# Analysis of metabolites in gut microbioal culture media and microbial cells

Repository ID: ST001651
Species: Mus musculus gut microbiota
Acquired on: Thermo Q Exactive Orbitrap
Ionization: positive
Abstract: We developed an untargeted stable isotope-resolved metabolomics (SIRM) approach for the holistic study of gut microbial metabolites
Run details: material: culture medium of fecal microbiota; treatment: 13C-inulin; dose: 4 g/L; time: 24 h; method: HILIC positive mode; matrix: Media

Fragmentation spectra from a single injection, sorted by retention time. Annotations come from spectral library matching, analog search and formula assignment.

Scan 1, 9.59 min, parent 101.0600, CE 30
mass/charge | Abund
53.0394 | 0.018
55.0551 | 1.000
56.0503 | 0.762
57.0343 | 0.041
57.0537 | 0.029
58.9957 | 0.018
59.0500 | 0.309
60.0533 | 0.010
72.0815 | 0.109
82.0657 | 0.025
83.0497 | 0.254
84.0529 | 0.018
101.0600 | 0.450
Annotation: C5H9O2+; most likely C5H8O2 as [M+H]+. No structure assigned. Estimated probability 0.98.
Assigned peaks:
  m/z 101.0600 precursor
  m/z 83.0497 C5H7O+ loss of H2O
  m/z 59.0500 C3H7O+ loss of C2H2O
  m/z 57.0343 C3H5O+ loss of C2H4O
  m/z 55.0551 C4H7+ loss of CH2O2
Candidates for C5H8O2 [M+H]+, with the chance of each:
  0.36 5-valerolactone, O=C1CCCCO1
  0.05 4-pentenoic acid, C=CCCC(=O)O
  0.05 Gamma-Valerolactone, CC1CCC(=O)O1
  0.03 Glutaraldehyde, O=CCCCC=O
  0.51 not listed

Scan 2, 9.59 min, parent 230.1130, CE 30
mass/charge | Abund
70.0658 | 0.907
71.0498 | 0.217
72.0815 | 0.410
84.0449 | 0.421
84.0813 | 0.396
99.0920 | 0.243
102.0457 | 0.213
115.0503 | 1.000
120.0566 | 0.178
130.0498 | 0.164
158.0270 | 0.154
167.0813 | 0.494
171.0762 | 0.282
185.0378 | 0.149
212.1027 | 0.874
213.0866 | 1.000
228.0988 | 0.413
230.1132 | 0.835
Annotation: C9H16N3O4+; most likely C9H15N3O4 as [M+H]+. No structure assigned. Likely class: Carboxylic acids and derivatives. Estimated probability 0.91.
Assigned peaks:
  m/z 230.1132 precursor
  m/z 213.0866 C9H13N2O4+ loss of NH3
  m/z 212.1027 C9H14N3O3+ loss of H2O
  m/z 171.0762 C7H11N2O3+ loss of C2H5NO
  m/z 167.0813 C8H11N2O2+ loss of CH5NO2
  m/z 130.0498 C5H8NO3+ loss of C4H8N2O
  m/z 120.0566 C6H6N3+ loss of C3H10O4
  m/z 115.0503 C4H7N2O2+ loss of C5H9NO2
  m/z 102.0457 C8H6+•
  m/z 99.0920 C5H11N2+ loss of C4H5NO4
  m/z 84.0813 C5H10N+ loss of C4H6N2O4
  m/z 84.0449 C4H6NO+ loss of C5H10N2O3
  m/z 72.0815 C4H10N+ loss of C5H6N2O4
  m/z 71.0498 C4H7O+ loss of C5H9N3O3
  m/z 70.0658 C4H8N+ loss of C5H8N2O4

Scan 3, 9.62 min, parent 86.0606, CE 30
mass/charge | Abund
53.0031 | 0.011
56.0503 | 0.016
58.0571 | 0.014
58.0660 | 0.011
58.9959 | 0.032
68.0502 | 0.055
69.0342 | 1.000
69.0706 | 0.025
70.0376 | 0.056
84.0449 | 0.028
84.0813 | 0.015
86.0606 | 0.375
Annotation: Not annotated.

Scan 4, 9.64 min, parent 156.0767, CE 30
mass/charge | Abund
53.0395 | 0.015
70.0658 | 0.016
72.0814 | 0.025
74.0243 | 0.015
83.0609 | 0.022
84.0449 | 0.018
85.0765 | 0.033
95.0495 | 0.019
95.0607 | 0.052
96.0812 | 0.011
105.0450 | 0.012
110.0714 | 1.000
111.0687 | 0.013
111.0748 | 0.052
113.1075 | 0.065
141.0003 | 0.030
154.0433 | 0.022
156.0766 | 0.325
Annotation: Ion formula C6H10N3O2+; adduct and structure open. Likely class: Carboxylic acids and derivatives. Estimated probability 1.00.
Assigned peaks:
  m/z 156.0766 precursor
  m/z 110.0714 C5H8N3+ loss of CH2O2
  m/z 95.0607 C5H7N2+ loss of CH3NO2

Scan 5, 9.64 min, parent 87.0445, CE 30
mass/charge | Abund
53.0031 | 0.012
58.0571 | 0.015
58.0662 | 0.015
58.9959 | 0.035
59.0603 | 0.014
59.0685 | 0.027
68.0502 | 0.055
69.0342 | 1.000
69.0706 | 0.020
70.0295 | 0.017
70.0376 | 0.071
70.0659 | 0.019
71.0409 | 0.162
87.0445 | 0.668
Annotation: Unassigned.

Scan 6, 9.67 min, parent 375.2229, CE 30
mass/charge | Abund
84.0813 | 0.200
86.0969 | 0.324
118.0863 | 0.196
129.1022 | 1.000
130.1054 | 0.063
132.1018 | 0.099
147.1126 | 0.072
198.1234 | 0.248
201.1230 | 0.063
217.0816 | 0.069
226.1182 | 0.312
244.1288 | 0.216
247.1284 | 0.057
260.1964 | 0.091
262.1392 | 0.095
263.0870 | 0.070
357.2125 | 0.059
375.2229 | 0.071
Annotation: C16H31N4O6+; most likely C16H30N4O6 as [M+H]+. No structure assigned. Estimated probability 0.98.
Assigned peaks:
  m/z 357.2125 C16H29N4O5+ loss of H2O
  m/z 262.1392 C10H20N3O5+ loss of C6H11NO
  m/z 260.1964 C12H26N3O3+ loss of C4H5NO3
  m/z 247.1284 C10H19N2O5+ loss of C6H12N2O
  m/z 244.1288 C10H18N3O4+ loss of C6H13NO2
  m/z 226.1182 C10H16N3O3+ loss of C6H15NO3
  m/z 217.0816 C8H13N2O5+ loss of C8H18N2O
  m/z 201.1230 C9H17N2O3+ loss of C7H14N2O3
  m/z 198.1234 C9H16N3O2+ loss of C7H15NO4
  m/z 147.1126 C6H15N2O2+
  m/z 132.1018 C6H14NO2+
  m/z 129.1022 C6H13N2O+
  m/z 118.0863 C5H12NO2+
  m/z 86.0969 C5H12N+
  m/z 84.0813 C5H10N+

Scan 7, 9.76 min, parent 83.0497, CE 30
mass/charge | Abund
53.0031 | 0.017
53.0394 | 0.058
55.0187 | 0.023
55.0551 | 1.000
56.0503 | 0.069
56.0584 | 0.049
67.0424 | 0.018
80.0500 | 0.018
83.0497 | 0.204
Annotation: Unknown.

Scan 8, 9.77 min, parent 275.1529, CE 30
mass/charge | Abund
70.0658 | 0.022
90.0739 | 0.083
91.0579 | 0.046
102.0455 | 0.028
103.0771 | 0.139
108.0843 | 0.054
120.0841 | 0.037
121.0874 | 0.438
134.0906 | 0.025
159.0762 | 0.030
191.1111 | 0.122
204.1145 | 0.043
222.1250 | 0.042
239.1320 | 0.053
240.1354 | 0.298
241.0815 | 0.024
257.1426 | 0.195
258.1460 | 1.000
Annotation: Not annotated.

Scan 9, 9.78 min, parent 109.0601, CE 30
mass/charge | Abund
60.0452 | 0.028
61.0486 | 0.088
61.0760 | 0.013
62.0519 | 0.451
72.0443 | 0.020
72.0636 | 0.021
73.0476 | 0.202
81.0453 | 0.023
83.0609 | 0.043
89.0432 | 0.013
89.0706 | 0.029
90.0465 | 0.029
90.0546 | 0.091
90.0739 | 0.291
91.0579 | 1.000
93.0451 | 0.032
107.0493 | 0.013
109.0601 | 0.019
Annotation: Unassigned.

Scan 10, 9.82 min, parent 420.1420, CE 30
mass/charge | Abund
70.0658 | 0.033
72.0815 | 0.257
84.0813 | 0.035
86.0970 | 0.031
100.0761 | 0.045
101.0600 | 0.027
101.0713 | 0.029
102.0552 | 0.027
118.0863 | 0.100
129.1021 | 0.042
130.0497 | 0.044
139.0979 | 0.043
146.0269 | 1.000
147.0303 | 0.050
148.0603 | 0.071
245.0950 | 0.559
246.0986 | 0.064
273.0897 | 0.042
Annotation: C16H26N3O8S+; most likely C16H25N3O8S as [M+H]+. No structure assigned. Likely class: Carboxylic acids and derivatives. Estimated probability 0.93.
Assigned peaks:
  m/z 273.0897 C11H17N2O4S+ loss of C5H9NO4
  m/z 245.0950 C10H17N2O3S+ loss of C6H9NO5
  m/z 148.0603 C5H10NO4+
  m/z 146.0269 C5H8NO2S+
  m/z 130.0497 C5H8NO3+
  m/z 129.1021 C6H13N2O+
  m/z 118.0863 C5H12NO2+
  m/z 100.0761 C5H10NO+
  m/z 72.0815 C4H10N+

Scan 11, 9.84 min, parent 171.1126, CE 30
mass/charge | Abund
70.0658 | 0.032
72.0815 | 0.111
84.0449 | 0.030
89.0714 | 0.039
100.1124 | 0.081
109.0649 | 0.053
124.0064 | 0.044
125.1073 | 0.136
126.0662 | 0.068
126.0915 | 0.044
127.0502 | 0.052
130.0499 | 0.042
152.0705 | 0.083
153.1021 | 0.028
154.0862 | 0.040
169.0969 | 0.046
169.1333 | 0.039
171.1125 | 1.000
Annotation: Ion formula C8H15N2O2+; adduct and structure open. Estimated probability 0.99.
Assigned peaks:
  m/z 171.1125 precursor
  m/z 154.0862 C8H12NO2+ loss of NH3
  m/z 153.1021 C8H13N2O+ loss of H2O
  m/z 127.0502 C5H7N2O2+ loss of C3H8
  m/z 126.0915 C7H12NO+ loss of CH3NO
  m/z 125.1073 C7H13N2+ loss of CH2O2
  m/z 109.0649 C7H9O+ loss of CH6N2O
  m/z 100.1124 C6H14N+ loss of C2HNO2
  m/z 89.0714 C3H9N2O+ loss of C5H6O
  m/z 84.0449 C4H6NO+ loss of C4H9NO
  m/z 72.0815 C4H10N+ loss of C4H5NO2
  m/z 70.0658 C4H8N+ loss of C4H7NO2

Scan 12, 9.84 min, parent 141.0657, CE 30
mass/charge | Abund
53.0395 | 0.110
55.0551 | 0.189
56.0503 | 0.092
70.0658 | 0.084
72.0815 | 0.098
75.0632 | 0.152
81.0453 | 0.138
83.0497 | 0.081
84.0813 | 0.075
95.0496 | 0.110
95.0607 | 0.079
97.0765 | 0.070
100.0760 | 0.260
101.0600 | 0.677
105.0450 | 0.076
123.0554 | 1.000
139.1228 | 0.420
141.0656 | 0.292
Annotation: C6H9N2O2+; most likely C6H8N2O2 as [M+H]+. No structure assigned. Estimated probability 0.92.
Assigned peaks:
  m/z 141.0656 precursor
  m/z 123.0554 C6H7N2O+ loss of H2O
  m/z 105.0450 C6H5N2+ loss of 2 H2O
  m/z 101.0600 C5H9O2+ loss of CN2
  m/z 97.0765 C5H9N2+ loss of CO2
  m/z 95.0607 C5H7N2+ loss of CH2O2
  m/z 83.0497 C5H7O+ loss of CH2N2O
  m/z 81.0453 C4H5N2+ loss of C2H4O2
  m/z 70.0658 C4H8N+ loss of C2HNO2
  m/z 56.0503 C3H6N+ loss of C3H3NO2
  m/z 55.0551 C4H7+ loss of C2H2N2O2
  m/z 53.0395 C4H5+ loss of C2H4N2O2
Candidates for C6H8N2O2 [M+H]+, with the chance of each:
  0.18 imidazole propionate, O=C(O)CCc1c[nH]cn1
  0.82 not listed

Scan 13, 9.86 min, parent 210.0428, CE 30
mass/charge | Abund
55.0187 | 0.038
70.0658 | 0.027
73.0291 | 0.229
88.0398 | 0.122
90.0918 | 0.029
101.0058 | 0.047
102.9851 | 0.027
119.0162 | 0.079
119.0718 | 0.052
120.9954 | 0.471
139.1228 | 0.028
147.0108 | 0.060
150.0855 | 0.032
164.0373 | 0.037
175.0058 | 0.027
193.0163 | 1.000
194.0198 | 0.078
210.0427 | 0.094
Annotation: C6H12NO5S+; most likely C6H11NO5S as [M+H]+. No structure assigned. Likely class: Carboxylic acids and derivatives. Estimated probability 1.00.
Assigned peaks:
  m/z 210.0427 precursor
  m/z 193.0163 C6H9O5S+ loss of NH3
  m/z 147.0108 C5H7O3S+ loss of CH5NO2
  m/z 120.9954 C3H5O3S+ loss of C3H7NO2
  m/z 119.0162 C4H7O2S+ loss of C2H5NO3
  m/z 101.0058 C4H5OS+ loss of C2H7NO4
  m/z 88.0398 C3H6NO2+ loss of C3H6O3S
  m/z 73.0291 C3H5O2+ loss of C3H7NO3S
Candidates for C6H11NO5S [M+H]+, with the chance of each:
  0.30 2-amino-3-(2-carboxy-2-hydroxyethyl)sulfanylpropanoic acid, NC(CSCC(O)C(=O)O)C(=O)O
  0.70 not listed

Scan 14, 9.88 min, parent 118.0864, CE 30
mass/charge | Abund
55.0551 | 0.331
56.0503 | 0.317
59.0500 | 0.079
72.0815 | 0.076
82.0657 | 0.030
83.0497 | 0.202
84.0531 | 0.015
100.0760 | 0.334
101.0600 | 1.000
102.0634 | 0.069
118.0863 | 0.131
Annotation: Level 3: C5H11NO2 | [M+H]+ | 5-aminopentanoate or isomer | NCCCCC(=O)O Could also be 3-Amino-2,2-dimethylpropanoic acid (CC(C)(CN)C(=O)O). (Organic acids and derivatives / Carboxylic acids and derivatives).
Assigned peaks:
  m/z 118.0863 precursor
  m/z 101.0600 C5H9O2+ loss of NH3
  m/z 100.0760 C5H10NO+ loss of H2O
  m/z 83.0497 C5H7O+ loss of H2O + NH3
  m/z 82.0657 C5H8N+ loss of 2 H2O
  m/z 72.0815 C4H10N+ loss of CH2O2
  m/z 59.0500 C3H7O+ loss of C2H5NO
  m/z 56.0503 C3H6N+ loss of C2H6O2
  m/z 55.0551 C4H7+ loss of CH5NO2

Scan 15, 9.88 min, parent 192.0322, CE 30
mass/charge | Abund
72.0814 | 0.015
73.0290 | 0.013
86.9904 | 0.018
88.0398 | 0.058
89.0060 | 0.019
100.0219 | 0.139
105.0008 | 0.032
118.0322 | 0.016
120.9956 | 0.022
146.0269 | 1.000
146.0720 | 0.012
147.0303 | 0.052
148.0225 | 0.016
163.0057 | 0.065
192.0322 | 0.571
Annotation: C6H10NO4S+; most likely C6H9NO4S as [M+H]+. No structure assigned. Likely class: Carboxylic acids and derivatives. Estimated probability 0.99.
Assigned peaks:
  m/z 192.0322 precursor
  m/z 163.0057 C5H7O4S+ loss of CH3N
  m/z 146.0269 C5H8NO2S+ loss of CH2O2
  m/z 100.0219 C4H6NS+ loss of C2H4O4
  m/z 88.0398 C3H6NO2+ loss of C3H4O2S
Candidates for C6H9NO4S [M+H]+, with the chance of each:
  0.19 thiomorpholine-2,5-dicarboxylic acid, O=C(O)C1CSC(C(=O)O)CN1
  0.19 2-methyl-1,3-thiazolidine-2,4-dicarboxylic acid, CC1(C(=O)O)NC(C(=O)O)CS1
  0.06 thiomorpholine-3,5-dicarboxylic acid, O=C(O)C1CSCC(C(=O)O)N1
  0.04 2-(carboxymethyl)-1,3-thiazolidine-4-carboxylic acid, O=C(O)CC1NC(C(=O)O)CS1
  0.52 not listed

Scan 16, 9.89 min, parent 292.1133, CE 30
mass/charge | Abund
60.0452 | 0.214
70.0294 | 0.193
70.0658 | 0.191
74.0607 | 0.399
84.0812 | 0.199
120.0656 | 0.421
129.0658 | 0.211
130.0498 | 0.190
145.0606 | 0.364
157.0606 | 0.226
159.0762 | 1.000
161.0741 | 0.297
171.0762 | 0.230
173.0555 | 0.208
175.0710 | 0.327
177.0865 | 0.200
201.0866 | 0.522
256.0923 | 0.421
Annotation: C10H18N3O7+; most likely C10H17N3O7 as [M+H]+. No structure assigned. Estimated probability 0.95.
Assigned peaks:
  m/z 256.0923 C10H14N3O5+ loss of 2 H2O
  m/z 201.0866 C8H13N2O4+ loss of C2H5NO3
  m/z 177.0865 C6H13N2O4+ loss of C4H5NO3
  m/z 175.0710 C6H11N2O4+ loss of C4H7NO3
  m/z 173.0555 C6H9N2O4+ loss of C4H9NO3
  m/z 171.0762 C7H11N2O3+ loss of C3H7NO4
  m/z 159.0762 C6H11N2O3+ loss of C4H7NO4
  m/z 157.0606 C6H9N2O3+ loss of C4H9NO4
  m/z 145.0606 C5H9N2O3+ loss of C5H9NO4
  m/z 130.0498 C5H8NO3+ loss of C5H10N2O4
  m/z 129.0658 C5H9N2O2+ loss of C5H9NO5
  m/z 120.0656 C4H10NO3+ loss of C6H8N2O4
  m/z 84.0812 C5H10N+
  m/z 74.0607 C3H8NO+
  m/z 70.0658 C4H8N+
  m/z 70.0294 C3H4NO+
  m/z 60.0452 C2H6NO+
Candidates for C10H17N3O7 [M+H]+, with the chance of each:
  0.11 Asp-Gly-Thr, CC(O)C(NC(=O)CNC(=O)C(N)CC(=O)O)C(=O)O
  0.89 not listed

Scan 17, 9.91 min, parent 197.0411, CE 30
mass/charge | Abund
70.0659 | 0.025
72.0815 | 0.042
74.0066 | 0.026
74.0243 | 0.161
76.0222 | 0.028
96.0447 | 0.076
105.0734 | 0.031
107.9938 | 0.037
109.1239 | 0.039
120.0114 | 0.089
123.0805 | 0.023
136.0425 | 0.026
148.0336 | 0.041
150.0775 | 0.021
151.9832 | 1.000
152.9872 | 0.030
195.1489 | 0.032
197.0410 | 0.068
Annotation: C5H13N2O2S2+; most likely C5H12N2O2S2 as [M+H]+. No structure assigned. Likely class: Carboxylic acids and derivatives. Estimated probability 0.95.
Assigned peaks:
  m/z 197.0410 precursor
  m/z 151.9832 C3H6NO2S2+ loss of C2H7N
  m/z 120.0114 C3H6NO2S+ loss of C2H7NS
  m/z 96.0447 C5H6NO+ loss of H7NOS2
  m/z 74.0243 C2H4NO2+ loss of C3H9NS2
  m/z 72.0815 C4H10N+ loss of CH3NO2S2
Candidates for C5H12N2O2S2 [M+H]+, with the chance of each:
  0.49 2-amino-3-(2-aminoethyldisulfanyl)propanoic acid, NCCSSCC(N)C(=O)O
  0.51 not listed

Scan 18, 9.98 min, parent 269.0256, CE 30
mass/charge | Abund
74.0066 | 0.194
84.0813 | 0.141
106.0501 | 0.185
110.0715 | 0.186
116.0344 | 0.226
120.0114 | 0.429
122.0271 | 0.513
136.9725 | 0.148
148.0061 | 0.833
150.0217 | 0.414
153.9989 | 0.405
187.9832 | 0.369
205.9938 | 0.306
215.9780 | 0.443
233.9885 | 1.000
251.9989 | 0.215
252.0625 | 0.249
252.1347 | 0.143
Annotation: C7H13N2O5S2+; most likely C7H12N2O5S2 as [M+H]+. No structure assigned. Likely class: Carboxylic acids and derivatives. Estimated probability 0.98.
Assigned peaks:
  m/z 251.9989 C7H10NO5S2+ loss of NH3
  m/z 233.9885 C7H8NO4S2+ loss of H2O + NH3
  m/z 215.9780 C7H6NO3S2+ loss of 2 H2O + NH3
  m/z 205.9938 C6H8NO3S2+ loss of CH5NO2
  m/z 187.9832 C6H6NO2S2+ loss of CH7NO3
  m/z 153.9989 C3H8NO2S2+ loss of C4H5NO3
  m/z 150.0217 C4H8NO3S+ loss of C3H5NO2S
  m/z 148.0061 C4H6NO3S+ loss of C3H7NO2S
  m/z 136.9725 C3H5O2S2+ loss of C4H8N2O3
  m/z 122.0271 C3H8NO2S+ loss of C4H5NO3S
  m/z 120.0114 C3H6NO2S+ loss of C4H7NO3S
  m/z 116.0344 C4H6NO3+ loss of C3H7NO2S2
  m/z 106.0501 C3H8NO3+ loss of C4H5NO2S2
  m/z 84.0813 C5H10N+ loss of C2H3NO5S2
  m/z 74.0066 C2H4NS+ loss of C5H9NO5S

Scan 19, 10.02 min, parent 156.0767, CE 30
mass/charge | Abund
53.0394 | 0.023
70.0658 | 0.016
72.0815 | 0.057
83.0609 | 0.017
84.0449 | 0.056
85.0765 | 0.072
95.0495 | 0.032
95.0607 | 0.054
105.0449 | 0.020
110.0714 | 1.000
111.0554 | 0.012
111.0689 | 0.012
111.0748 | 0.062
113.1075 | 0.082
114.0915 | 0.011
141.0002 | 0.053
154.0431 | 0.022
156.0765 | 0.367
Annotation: Ion formula C6H10N3O2+; adduct and structure open. Likely class: Carboxylic acids and derivatives. Estimated probability 1.00.
Assigned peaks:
  m/z 156.0765 precursor
  m/z 110.0714 C5H8N3+ loss of CH2O2
  m/z 95.0607 C5H7N2+ loss of CH3NO2
  m/z 85.0765 C4H9N2+ loss of C2HNO2
  m/z 84.0449 C4H6NO+ loss of C2H4N2O
  m/z 72.0815 C4H10N+ loss of C2N2O2

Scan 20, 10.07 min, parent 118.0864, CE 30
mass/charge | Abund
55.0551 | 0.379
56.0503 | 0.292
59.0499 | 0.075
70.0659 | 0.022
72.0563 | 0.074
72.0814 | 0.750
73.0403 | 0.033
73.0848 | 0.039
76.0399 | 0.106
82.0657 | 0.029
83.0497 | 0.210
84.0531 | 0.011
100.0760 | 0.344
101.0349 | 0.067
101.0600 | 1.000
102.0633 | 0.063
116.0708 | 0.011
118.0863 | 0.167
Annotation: C5H11NO2, [M+H]+: 5-aminopentanoate or an isomer (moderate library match). NCCCCC(=O)O The isomer 3-Amino-2,2-dimethylpropanoic acid (CC(C)(CN)C(=O)O) fits about as well. Belongs to Organic acids and derivatives > Carboxylic acids and derivatives.
Assigned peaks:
  m/z 118.0863 precursor
  m/z 101.0600 C5H9O2+ loss of NH3
  m/z 100.0760 C5H10NO+ loss of H2O
  m/z 83.0497 C5H7O+ loss of H2O + NH3
  m/z 82.0657 C5H8N+ loss of 2 H2O
  m/z 72.0814 C4H10N+ loss of CH2O2
  m/z 59.0499 C3H7O+ loss of C2H5NO
  m/z 56.0503 C3H6N+ loss of C2H6O2
  m/z 55.0551 C4H7+ loss of CH5NO2

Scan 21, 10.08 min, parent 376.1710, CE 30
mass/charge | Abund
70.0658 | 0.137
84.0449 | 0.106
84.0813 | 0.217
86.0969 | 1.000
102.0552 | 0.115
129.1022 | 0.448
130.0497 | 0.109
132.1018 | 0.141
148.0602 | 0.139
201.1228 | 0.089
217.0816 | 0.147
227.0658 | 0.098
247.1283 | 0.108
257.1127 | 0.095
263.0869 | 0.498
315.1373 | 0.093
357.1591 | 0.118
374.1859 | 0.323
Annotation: C15H26N3O8+; most likely C15H25N3O8 as [M+H]+. No structure assigned. Estimated probability 0.98.
Assigned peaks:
  m/z 263.0869 C9H15N2O7+ loss of C6H11NO
  m/z 257.1127 C11H17N2O5+ loss of C4H9NO3
  m/z 247.1283 C10H19N2O5+ loss of C5H7NO3
  m/z 227.0658 C9H11N2O5+ loss of C6H15NO3
  m/z 217.0816 C8H13N2O5+ loss of C7H13NO3
  m/z 201.1228 C9H17N2O3+ loss of C6H9NO5
  m/z 148.0602 C5H10NO4+
  m/z 132.1018 C6H14NO2+
  m/z 130.0497 C5H8NO3+
  m/z 129.1022 C6H13N2O+
  m/z 102.0552 C4H8NO2+
  m/z 86.0969 C5H12N+
  m/z 84.0813 C5H10N+
  m/z 84.0449 C4H6NO+
  m/z 70.0658 C4H8N+

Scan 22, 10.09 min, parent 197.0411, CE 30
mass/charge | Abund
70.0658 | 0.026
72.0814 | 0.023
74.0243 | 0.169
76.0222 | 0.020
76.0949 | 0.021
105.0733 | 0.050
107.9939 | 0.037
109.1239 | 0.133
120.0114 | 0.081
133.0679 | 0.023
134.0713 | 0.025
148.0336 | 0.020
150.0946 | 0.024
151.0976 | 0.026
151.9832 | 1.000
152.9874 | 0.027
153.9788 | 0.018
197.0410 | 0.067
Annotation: C5H13N2O2S2+; most likely C5H12N2O2S2 as [M+H]+. No structure assigned. Likely class: Carboxylic acids and derivatives. Estimated probability 0.96.
Assigned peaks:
  m/z 197.0410 precursor
  m/z 151.9832 C3H6NO2S2+ loss of C2H7N
  m/z 120.0114 C3H6NO2S+ loss of C2H7NS
  m/z 105.0733 C5H13S+ loss of N2O2S
  m/z 74.0243 C2H4NO2+ loss of C3H9NS2
Candidates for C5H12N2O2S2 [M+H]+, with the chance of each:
  0.49 2-amino-3-(2-aminoethyldisulfanyl)propanoic acid, NCCSSCC(N)C(=O)O
  0.51 not listed

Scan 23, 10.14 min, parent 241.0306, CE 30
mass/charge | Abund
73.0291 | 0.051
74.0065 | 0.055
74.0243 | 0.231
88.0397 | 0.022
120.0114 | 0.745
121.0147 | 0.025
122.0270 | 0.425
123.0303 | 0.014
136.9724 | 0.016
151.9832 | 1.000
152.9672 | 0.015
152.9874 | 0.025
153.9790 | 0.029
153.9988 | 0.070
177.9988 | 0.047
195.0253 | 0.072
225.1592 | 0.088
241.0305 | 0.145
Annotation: Cystine, C6H12N2O4S2, [M+H]+, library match (level 2). SMILES C(=O)(O)C(N)CSSCC(N)C(=O)O. Compound class: Organic acids and derivatives > Carboxylic acids and derivatives.
Assigned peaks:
  m/z 241.0305 precursor
  m/z 195.0253 C5H11N2O2S2+ loss of CH2O2
  m/z 177.9988 C5H8NO2S2+ loss of CH5NO2
  m/z 153.9988 C3H8NO2S2+ loss of C3H5NO2
  m/z 151.9832 C3H6NO2S2+ loss of C3H7NO2
  m/z 136.9724 C3H5O2S2+ loss of C3H8N2O2
  m/z 122.0270 C3H8NO2S+ loss of C3H5NO2S
  m/z 120.0114 C3H6NO2S+ loss of C3H7NO2S
  m/z 88.0397 C3H6NO2+ loss of C3H7NO2S2
  m/z 74.0243 C2H4NO2+ loss of C4H9NO2S2
  m/z 74.0065 C2H4NS+ loss of C4H9NO4S

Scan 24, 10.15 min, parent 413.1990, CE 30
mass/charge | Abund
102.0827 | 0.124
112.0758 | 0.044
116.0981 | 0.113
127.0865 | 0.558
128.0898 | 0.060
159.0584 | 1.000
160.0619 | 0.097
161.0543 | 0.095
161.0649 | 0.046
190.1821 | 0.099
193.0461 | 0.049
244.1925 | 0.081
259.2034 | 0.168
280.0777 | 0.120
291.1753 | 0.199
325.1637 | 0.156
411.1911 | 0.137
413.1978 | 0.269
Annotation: Unknown.

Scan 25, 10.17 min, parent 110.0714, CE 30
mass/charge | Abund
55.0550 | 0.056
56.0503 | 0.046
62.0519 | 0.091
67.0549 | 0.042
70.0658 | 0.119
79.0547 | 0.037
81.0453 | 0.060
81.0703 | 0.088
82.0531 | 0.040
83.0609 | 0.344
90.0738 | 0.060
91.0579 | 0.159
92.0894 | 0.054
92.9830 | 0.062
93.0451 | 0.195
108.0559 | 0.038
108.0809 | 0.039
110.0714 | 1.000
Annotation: Ion formula C5H8N3+; adduct and structure open. May be an in-source fragment. Estimated probability 0.98.
Assigned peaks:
  m/z 110.0714 precursor
  m/z 93.0451 C5H5N2+ loss of NH3
  m/z 83.0609 C4H7N2+ loss of HCN
  m/z 81.0453 C4H5N2+ loss of CH3N
  m/z 70.0658 C4H8N+ loss of CN2
  m/z 56.0503 C3H6N+ loss of C2H2N2
  m/z 55.0550 C4H7+ loss of CHN3

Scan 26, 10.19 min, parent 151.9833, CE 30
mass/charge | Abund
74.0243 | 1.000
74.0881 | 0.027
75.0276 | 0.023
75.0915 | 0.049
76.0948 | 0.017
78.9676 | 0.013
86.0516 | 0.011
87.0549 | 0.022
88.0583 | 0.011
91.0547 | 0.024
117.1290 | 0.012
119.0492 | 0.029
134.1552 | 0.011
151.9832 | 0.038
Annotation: Ion formula C3H6NO2S2+; adduct and structure open. May be an in-source fragment. Estimated probability 0.96.
Assigned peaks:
  m/z 151.9832 precursor
  m/z 74.0243 C2H4NO2+ loss of CH2S2

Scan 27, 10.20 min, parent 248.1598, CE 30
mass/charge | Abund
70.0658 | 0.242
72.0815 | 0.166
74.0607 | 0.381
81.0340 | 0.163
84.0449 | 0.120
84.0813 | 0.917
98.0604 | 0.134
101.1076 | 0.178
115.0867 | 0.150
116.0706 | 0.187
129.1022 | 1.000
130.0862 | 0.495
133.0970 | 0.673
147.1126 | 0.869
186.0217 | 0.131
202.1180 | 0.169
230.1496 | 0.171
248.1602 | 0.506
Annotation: Ion formula C10H22N3O4+; adduct and structure open. Likely class: Carboxylic acids and derivatives. Estimated probability 1.00.
Assigned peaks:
  m/z 230.1496 C10H20N3O3+ loss of H2O
  m/z 202.1180 C8H16N3O3+ loss of C2H6O
  m/z 147.1126 C6H15N2O2+ loss of C4H7NO2
  m/z 133.0970 C5H13N2O2+ loss of C5H9NO2
  m/z 130.0862 C6H12NO2+ loss of C4H10N2O2
  m/z 129.1022 C6H13N2O+ loss of C4H9NO3
  m/z 116.0706 C5H10NO2+ loss of C5H12N2O2
  m/z 115.0867 C5H11N2O+ loss of C5H11NO3
  m/z 101.1076 C5H13N2+ loss of C5H9NO4
  m/z 98.0604 C5H8NO+ loss of C5H14N2O3
  m/z 84.0813 C5H10N+ loss of C5H12N2O4
  m/z 84.0449 C4H6NO+ loss of C6H16N2O3
  m/z 81.0340 C5H5O+ loss of C5H17N3O3
  m/z 74.0607 C3H8NO+ loss of C7H14N2O3
  m/z 72.0815 C4H10N+ loss of C6H12N2O4
  m/z 70.0658 C4H8N+ loss of C6H14N2O4

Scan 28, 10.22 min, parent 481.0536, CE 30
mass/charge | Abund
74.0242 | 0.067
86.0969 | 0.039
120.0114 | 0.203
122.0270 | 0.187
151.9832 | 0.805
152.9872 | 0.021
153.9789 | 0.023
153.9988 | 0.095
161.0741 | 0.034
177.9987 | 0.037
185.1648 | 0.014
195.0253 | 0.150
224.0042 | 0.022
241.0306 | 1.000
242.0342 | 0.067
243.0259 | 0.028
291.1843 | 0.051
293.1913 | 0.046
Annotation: Unknown.

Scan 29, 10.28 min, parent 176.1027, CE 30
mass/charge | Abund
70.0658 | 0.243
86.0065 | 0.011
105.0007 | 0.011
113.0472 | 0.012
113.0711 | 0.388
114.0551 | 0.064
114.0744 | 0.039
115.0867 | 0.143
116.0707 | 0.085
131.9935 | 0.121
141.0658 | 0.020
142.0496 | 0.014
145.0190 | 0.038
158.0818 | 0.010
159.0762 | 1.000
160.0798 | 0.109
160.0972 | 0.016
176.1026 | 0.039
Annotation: C6H13N3O3, seen as [M+H]+. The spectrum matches Citrulline, NC(=O)NCCCC(N)C(=O)O (MSI level 2). Class: Organic acids and derivatives / Carboxylic acids and derivatives.
Assigned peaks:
  m/z 176.1026 precursor
  m/z 159.0762 C6H11N2O3+ loss of NH3
  m/z 141.0658 C6H9N2O2+ loss of H2O + NH3
  m/z 116.0707 C5H10NO2+ from *CCCC(N)C(=O)O
  m/z 115.0867 C5H11N2O+ loss of CH3NO2
  m/z 114.0551 C5H8NO2+ loss of CH6N2O
  m/z 113.0711 C5H9N2O+ loss of CH5NO2
  m/z 70.0658 C4H8N+ loss of C2H6N2O3
